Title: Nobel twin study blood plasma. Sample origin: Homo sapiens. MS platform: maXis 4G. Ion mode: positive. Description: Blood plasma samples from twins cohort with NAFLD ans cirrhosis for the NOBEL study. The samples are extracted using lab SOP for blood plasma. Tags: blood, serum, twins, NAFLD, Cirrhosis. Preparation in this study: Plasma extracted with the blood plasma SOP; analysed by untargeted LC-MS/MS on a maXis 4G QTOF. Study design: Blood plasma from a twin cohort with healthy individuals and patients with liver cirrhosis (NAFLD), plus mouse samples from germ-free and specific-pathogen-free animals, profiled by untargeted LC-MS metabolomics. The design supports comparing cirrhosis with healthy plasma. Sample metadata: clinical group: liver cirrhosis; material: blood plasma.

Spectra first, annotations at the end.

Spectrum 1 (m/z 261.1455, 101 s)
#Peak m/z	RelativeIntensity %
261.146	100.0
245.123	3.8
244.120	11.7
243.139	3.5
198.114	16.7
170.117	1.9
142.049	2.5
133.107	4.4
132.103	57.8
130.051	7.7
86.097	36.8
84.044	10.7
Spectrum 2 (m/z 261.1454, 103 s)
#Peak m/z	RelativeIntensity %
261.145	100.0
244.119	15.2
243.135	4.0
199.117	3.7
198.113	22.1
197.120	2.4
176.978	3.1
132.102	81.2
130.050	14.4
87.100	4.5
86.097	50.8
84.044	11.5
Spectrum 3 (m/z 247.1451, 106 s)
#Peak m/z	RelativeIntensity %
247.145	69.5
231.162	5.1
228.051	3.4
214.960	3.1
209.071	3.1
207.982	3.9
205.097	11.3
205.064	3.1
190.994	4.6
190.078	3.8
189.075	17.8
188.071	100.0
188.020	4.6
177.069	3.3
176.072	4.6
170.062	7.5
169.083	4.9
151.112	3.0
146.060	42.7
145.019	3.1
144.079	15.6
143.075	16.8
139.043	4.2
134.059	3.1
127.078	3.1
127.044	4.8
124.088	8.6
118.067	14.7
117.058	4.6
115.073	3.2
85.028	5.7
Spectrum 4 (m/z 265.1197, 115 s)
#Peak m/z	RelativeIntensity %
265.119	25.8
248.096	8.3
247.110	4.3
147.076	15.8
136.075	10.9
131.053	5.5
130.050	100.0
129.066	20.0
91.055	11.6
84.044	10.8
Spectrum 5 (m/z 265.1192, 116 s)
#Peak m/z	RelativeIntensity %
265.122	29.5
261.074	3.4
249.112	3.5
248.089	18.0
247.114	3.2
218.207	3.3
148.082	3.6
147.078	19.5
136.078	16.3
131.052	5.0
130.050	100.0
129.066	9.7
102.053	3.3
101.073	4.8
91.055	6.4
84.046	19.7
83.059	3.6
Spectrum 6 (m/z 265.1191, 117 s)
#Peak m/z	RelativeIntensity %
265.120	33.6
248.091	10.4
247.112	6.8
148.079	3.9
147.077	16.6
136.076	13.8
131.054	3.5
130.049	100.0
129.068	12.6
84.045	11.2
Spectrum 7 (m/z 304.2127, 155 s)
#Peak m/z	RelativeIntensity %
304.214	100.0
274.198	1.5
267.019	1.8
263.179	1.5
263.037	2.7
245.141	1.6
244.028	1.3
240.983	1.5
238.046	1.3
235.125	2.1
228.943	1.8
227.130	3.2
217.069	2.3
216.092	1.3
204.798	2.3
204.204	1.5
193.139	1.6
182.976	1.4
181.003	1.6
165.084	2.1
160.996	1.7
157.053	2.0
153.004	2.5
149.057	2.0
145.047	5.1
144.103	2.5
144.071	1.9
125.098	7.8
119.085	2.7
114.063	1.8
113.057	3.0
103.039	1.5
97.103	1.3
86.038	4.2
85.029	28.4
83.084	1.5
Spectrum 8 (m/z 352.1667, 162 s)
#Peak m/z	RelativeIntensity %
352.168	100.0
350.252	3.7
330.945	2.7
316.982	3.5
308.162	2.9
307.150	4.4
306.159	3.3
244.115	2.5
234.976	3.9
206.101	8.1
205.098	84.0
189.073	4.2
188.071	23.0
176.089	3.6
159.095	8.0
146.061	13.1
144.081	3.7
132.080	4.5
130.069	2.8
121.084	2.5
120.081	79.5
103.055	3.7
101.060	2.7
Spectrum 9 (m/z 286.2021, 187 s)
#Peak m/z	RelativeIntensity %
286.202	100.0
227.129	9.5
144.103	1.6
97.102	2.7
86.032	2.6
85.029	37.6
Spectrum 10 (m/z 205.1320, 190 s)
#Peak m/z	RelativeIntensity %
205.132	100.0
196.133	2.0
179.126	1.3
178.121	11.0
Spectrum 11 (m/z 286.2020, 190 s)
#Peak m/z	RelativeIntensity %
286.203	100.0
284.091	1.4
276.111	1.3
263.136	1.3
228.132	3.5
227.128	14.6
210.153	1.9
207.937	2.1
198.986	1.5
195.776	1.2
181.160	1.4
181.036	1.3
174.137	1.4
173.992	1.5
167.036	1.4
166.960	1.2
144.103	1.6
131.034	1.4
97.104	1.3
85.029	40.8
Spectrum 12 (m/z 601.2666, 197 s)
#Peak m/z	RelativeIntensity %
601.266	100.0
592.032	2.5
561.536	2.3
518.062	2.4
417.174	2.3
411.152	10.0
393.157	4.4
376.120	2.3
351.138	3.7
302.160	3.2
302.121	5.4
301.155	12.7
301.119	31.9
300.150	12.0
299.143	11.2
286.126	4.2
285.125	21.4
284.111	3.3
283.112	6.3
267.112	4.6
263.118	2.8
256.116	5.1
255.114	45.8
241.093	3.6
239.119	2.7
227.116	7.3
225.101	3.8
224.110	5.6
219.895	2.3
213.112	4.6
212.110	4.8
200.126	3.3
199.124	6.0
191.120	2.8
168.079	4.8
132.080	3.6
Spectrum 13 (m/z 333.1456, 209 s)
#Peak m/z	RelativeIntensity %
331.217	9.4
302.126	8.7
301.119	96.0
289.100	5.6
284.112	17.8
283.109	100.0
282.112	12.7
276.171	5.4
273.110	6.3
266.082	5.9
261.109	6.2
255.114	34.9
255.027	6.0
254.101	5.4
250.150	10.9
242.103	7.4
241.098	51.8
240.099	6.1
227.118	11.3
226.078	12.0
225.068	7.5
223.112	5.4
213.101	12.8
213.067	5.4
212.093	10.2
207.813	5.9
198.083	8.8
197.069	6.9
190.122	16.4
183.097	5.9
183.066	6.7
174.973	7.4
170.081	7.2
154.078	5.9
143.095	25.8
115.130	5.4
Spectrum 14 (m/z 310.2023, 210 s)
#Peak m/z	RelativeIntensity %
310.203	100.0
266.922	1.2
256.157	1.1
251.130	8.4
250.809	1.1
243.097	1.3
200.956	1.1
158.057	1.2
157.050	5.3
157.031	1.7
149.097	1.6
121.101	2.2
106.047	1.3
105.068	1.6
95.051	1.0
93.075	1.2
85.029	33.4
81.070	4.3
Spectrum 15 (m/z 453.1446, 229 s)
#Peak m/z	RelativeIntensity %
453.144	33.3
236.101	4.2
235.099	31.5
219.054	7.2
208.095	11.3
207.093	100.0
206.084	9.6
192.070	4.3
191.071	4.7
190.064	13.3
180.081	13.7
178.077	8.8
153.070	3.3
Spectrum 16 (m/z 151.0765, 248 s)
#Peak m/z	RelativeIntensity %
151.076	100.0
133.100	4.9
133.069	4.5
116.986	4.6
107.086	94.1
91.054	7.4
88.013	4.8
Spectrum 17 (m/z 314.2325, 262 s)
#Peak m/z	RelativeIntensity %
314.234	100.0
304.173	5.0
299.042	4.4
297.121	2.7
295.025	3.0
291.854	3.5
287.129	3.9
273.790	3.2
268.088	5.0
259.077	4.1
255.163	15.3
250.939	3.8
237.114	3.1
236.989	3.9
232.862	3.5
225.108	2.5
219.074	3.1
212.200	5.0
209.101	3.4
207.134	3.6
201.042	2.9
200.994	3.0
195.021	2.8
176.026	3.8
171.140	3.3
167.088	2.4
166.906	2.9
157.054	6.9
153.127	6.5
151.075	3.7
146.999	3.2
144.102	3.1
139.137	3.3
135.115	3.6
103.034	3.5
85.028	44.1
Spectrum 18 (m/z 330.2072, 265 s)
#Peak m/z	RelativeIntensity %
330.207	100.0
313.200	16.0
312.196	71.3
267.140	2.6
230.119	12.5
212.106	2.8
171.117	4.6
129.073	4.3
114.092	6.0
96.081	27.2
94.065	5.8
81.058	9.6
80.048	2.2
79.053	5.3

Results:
1 (261.1455): [M+H]+ of gamma-Glutamylleucine (C11H20N2O5); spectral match. CC(C)CC(N=C(O)CCC(N)C(=O)O)C(=O)O Isomers are not excluded.
Peak formulas, by exact mass: m/z 84.044 C4H6NO+; m/z 86.097 C5H12N+; m/z 130.051 C5H8NO3+; m/z 132.103 C6H14NO2+; m/z 170.117 C9H16NO2+ (loss of C2H5NO3); m/z 198.114 C10H16NO3+ (loss of CH5NO2); m/z 261.146 precursor
2 (261.1454): Tentative: gamma-Glutamylleucine (C11H20N2O5, [M+H]+), CC(C)CC(N=C(O)CCC(N)C(=O)O)C(=O)O, or a close isomer.
Peak formulas, by exact mass: m/z 84.044 C4H6NO+; m/z 86.097 C5H12N+; m/z 130.050 C5H8NO3+; m/z 132.102 C6H14NO2+; m/z 198.113 C10H16NO3+ (loss of CH5NO2); m/z 243.135 C11H19N2O4+ (loss of H2O); m/z 244.119 C11H18NO5+ (loss of NH3); m/z 261.145 precursor
3 (247.1451): Composition C14H19N2O2+; not identified further.
Peak formulas, by exact mass: m/z 85.028 C4H5O2+; m/z 146.060 C9H8NO+; m/z 176.072 C10H10NO2+ (loss of C4H9N); m/z 188.071 C11H10NO2+ (loss of C3H9N); m/z 205.097 C11H13N2O2+ (loss of C3H6); m/z 247.145 precursor
4 (265.1197): [M+H]+ of Phenylacetylglutamine (C13H16N2O4); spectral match. NC(=O)CCC(NC(=O)Cc1ccccc1)C(=O)O.
Peak formulas, by exact mass: m/z 84.044 C4H6NO+; m/z 91.055 C7H7+ benzyl/tropylium; m/z 129.066 C5H9N2O2+; m/z 130.050 C5H8NO3+ (piece *C(CCC(N)=O)C(=O)O); m/z 147.076 C5H11N2O3+ (piece *NC(CCC(N)=O)C(=O)O); m/z 265.119 precursor
5 (265.1192): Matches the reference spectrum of Phenylacetylglutamine. Formula C13H16N2O4, ion [M+H]+, structure NC(=O)CCC(NC(=O)Cc1ccccc1)C(=O)O.
Peak formulas, by exact mass: m/z 91.055 C7H7+ benzyl/tropylium; m/z 129.066 C5H9N2O2+; m/z 130.050 C5H8NO3+ (piece *C(CCC(N)=O)C(=O)O)
6 (265.1191): C13H16N2O4, seen as [M+H]+. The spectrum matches Phenylacetylglutamine, NC(=O)CCC(NC(=O)Cc1ccccc1)C(=O)O (MSI level 2). (Organic acids and derivatives > Carboxylic acids and derivatives).
Peak formulas, by exact mass: m/z 84.045 C4H6NO+; m/z 130.049 C5H8NO3+ (piece *C(CCC(N)=O)C(=O)O); m/z 136.076 C8H10NO+ (piece *NC(=O)Cc1ccccc1); m/z 147.077 C5H11N2O3+ (piece *NC(CCC(N)=O)C(=O)O); m/z 248.091 C13H14NO4+ (loss of NH3); m/z 265.120 precursor
7 (304.2127): Fragments are those of a acylcarnitine. Mass fits CAR 8:0;O, C15H29NO5, as [M+H]+. Only the carbons, unsaturation and extra oxygens of the chain are known.
Peak formulas, by exact mass: m/z 85.029 C4H5O2+; m/z 103.039 C4H7O3+; m/z 119.085 C9H11+; m/z 144.103 C7H14NO2+; m/z 304.214 precursor
8 (352.1667): H-phe-trp-oh, NC(Cc1ccccc1)C(=O)NC(Cc1c[nH]c2ccccc12)C(=O)O or a close isomer (C20H21N3O3, [M+H]+). Class: Carboxylic acids and derivatives.
Possible structures for C20H21N3O3 [M+H]+ (probability): H-phe-trp-oh, NC(Cc1ccccc1)C(=O)NC(Cc1c[nH]c2ccccc12)C(=O)O 0.47; something else 0.53
Peak formulas, by exact mass: m/z 103.055 C8H7+; m/z 120.081 C8H10N+; m/z 144.081 C10H10N+; m/z 146.061 C9H8NO+; m/z 188.071 C11H10NO2+; m/z 205.098 C11H13N2O2+; m/z 352.168 precursor
9 (286.2021): Composition C15H28NO4+; not identified further. Class: Fatty Acyls.
Peak formulas, by exact mass: m/z 85.029 C4H5O2+; m/z 97.102 C7H13+; m/z 144.103 C7H14NO2+; m/z 227.129 C12H19O4+ (loss of C3H9N); m/z 286.202 precursor
10 (205.1320): Composition C10H18N2NaO+; not identified further.
Peak formulas, by exact mass: m/z 178.121 C9H17NNaO+ (loss of HCN); m/z 205.132 precursor
11 (286.2020): CAR 8:1, C15H27NO4, [M+H]+; acylcarnitine by its class-specific fragments.
Peak formulas, by exact mass: m/z 85.029 C4H5O2+; m/z 227.128 C12H19O4+ (loss of C3H9N); m/z 286.203 precursor
12 (601.2666): Ion C33H37N4O7+, likely [M+H]+ of C33H36N4O7; structure open. Class: Tetrapyrroles and derivatives.
Peak formulas, by exact mass: m/z 168.079 C9H12O3+•; m/z 199.124 C13H15N2+; m/z 227.116 C11H17NO4+•; m/z 239.119 C15H15N2O+; m/z 241.093 C9H13N4O4+; m/z 255.114 C15H15N2O2+; m/z 263.118 C17H15N2O+; m/z 267.112 C16H15N2O2+; m/z 283.112 C21H15O+; m/z 285.125 C16H17N2O3+; m/z 299.143 C22H19O+; m/z 300.150 C20H18N3+; m/z 301.119 C16H17N2O4+; m/z 301.155 C17H21N2O3+; m/z 351.138 C25H19O2+; m/z 376.120 C22H18NO5+; m/z 393.157 C21H21N4O4+; m/z 601.266 precursor
13 (333.1456): Ion C17H21N2O5+, likely [M+H]+ of C17H20N2O5; structure open.
Peak formulas, by exact mass: m/z 170.081 C8H12NO3+; m/z 183.066 C9H11O4+; m/z 212.093 C10H14NO4+; m/z 213.067 C12H9N2O2+; m/z 223.112 C16H15O+; m/z 227.118 C14H15N2O+; m/z 241.098 C14H13N2O2+ (loss of C3H8O3); m/z 255.114 C15H15N2O2+ (loss of C2H6O3); m/z 266.082 C16H12NO3+ (loss of CH9NO2); m/z 283.109 C16H15N2O3+ (loss of CH6O2); m/z 301.119 C16H17N2O4+ (loss of CH4O)
14 (310.2023): Level 3: CAR 10:3 | C17H27NO4 | [M+H]+. Double-bond position and branching are not determined.
Peak formulas, by exact mass: m/z 81.070 C6H9+; m/z 85.029 C4H5O2+; m/z 121.101 C9H13+; m/z 149.097 C10H13O+; m/z 157.050 C7H9O4+; m/z 251.130 C14H19O4+ (loss of C3H9N); m/z 310.203 precursor
15 (453.1446): Composition C22H22ClN6O3+; not identified further.
Peak formulas, by exact mass: m/z 180.081 C13H10N+; m/z 190.064 C8H13ClNO2+; m/z 191.071 C11H11O3+; m/z 207.093 C14H11N2+; m/z 219.054 C8H12ClN2O3+; m/z 453.144 precursor
16 (151.0765): Ion C9H11O2+, likely [M+H]+ of C9H10O2; structure open. Class: Benzene and substituted derivatives.
Possible structures for C9H10O2 [M+H]+ (probability): 3,4-Dimethylbenzoic acid, Cc1ccc(C(=O)O)cc1C 0.11; Hydrocinnamic acid, O=C(O)CCc1ccccc1 0.09; 3,5-dimethylbenzoic acid, Cc1cc(C)cc(C(=O)O)c1 0.08; 2,3-dimethylbenzoic acid, Cc1cccc(C(=O)O)c1C 0.07; 2,4-dimethylbenzoic acid, Cc1ccc(C(=O)O)c(C)c1 0.05; something else 0.60
Peak formulas, by exact mass: m/z 91.054 C7H7+ (loss of C2H4O2); m/z 107.086 C8H11+ (loss of CO2); m/z 151.076 precursor
17 (314.2325): Composition C17H32NO4+; not identified further. Class: Fatty Acyls.
Peak formulas, by exact mass: m/z 85.028 C4H5O2+; m/z 144.102 C7H14NO2+; m/z 151.075 C9H11O2+; m/z 153.127 C10H17O+; m/z 314.234 precursor
18 (330.2072): Ion C20H28NO3+, likely [M+H]+ of C20H27NO3; structure open.
Possible structures for C20H27NO3 [M+H]+ (probability): N-desethyloxybutynin, CCNCC#CCOC(=O)C(O)(c1ccccc1)C1CCCCC1 0.31; CN(C)CC#CCOC(=O)C(O)(c1ccccc1)C1CCCCC1 0.22; something else 0.47
Peak formulas, by exact mass: m/z 94.065 C6H8N+; m/z 96.081 C6H10N+; m/z 114.092 C6H12NO+; m/z 171.117 C13H15+; m/z 230.119 C14H16NO2+; m/z 312.196 C20H26NO2+ (loss of H2O); m/z 330.207 precursor
